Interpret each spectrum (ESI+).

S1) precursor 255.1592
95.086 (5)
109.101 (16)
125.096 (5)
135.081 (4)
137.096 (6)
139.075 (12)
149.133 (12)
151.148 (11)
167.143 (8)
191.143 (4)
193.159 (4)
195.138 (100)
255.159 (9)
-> Fragments: 195.138 C12H19O2+, 139.075 C8H11O2+, 109.101 C8H13+. Ion formula C14H23O4+; adduct and structure open. Estimated probability 0.99. RT 8.5 min.

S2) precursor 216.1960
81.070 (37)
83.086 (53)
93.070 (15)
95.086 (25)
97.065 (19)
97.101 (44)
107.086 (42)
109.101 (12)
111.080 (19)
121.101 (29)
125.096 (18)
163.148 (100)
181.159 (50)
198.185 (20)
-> Ion formula C12H26NO2+; adduct and structure open. Estimated probability 1.00. RT 8.4 min.

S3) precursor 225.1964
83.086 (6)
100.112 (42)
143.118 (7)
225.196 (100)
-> Fragments: 143.118 C7H15N2O+, 100.112 C6H14N+, 83.086 C6H11+. Best structure, with high confidence: Dicyclohexylurea, O=C(NC1CCCCC1)NC1CCCCC1 (C13H24N2O, [M+H]+). Likely class: Organic carbonic acids and derivatives. Estimated probability 0.98. RT 8.5 min.
Chance of each structure for C13H24N2O [M+H]+: 0.98 Dicyclohexylurea, O=C(NC1CCCCC1)NC1CCCCC1; 0.02 none of these

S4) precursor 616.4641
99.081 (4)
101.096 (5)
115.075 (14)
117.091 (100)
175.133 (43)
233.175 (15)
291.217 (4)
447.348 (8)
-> Assigned ions: 175.133 C9H19O3+, 117.091 C6H13O2+. PPG (10), CC(O)COC(C)COC(C)COC(C)COC(C)COC(C)COC(C)COC(C)COC(C)COC(C)CO or a close isomer (C30H62O11, [M+NH4]+). Likely class: Organooxygen compounds. Estimated probability 0.95. RT 9.1 min.
Chance of each structure for C30H62O11 [M+NH4]+: 0.48 PPG (10), CC(O)COC(C)COC(C)COC(C)COC(C)COC(C)COC(C)COC(C)COC(C)COC(C)CO; 0.10 CC(O)COC(C)COC(C)COC(C)COC(C)COCC(C)OCC(C)OCC(C)OCC(C)OCC(C)O; 0.42 none of these

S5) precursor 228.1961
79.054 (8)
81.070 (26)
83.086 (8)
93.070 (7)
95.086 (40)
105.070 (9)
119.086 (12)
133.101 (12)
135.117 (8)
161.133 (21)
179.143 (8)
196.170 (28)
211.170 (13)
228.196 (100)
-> Ion C13H26NO2+, likely [M+H]+ of C13H25NO2; structure open. Estimated probability 0.89. RT 8.5 min.

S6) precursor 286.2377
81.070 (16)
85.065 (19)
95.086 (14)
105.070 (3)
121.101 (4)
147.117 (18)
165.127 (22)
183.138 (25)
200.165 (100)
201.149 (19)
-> Assigned ions: 200.165 C11H22NO2+, 183.138 C11H19O2+. Ion C16H32NO3+, likely [M+H]+ of C16H31NO3; structure open. Estimated probability 0.72. RT 8.9 min.

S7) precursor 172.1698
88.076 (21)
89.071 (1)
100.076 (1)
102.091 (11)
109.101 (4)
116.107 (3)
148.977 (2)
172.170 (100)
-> Ion C10H22NO+, likely [M+H]+ of C10H21NO; structure open. Estimated probability 0.97. RT 9.0 min.
Chance of each structure for C10H21NO [M+H]+: 0.12 Decanamide, CCCCCCCCCC(N)=O; 0.07 N,N-Dimethyloctanamide, CCCCCCCC(=O)N(C)C; 0.81 none of these

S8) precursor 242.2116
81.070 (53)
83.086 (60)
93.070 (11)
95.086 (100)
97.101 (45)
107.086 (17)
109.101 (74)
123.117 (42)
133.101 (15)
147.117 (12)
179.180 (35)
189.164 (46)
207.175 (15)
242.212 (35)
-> Ion formula C14H28NO2+; adduct and structure open. Estimated probability 1.00. RT 8.5 min.

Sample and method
Source given for the study: environmental samples
Mass spectrometer: Q Exactive
Material: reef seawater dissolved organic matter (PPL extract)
Setting: coral reef, Moorea
Extract: solid-phase extraction (PPL)
Dataset: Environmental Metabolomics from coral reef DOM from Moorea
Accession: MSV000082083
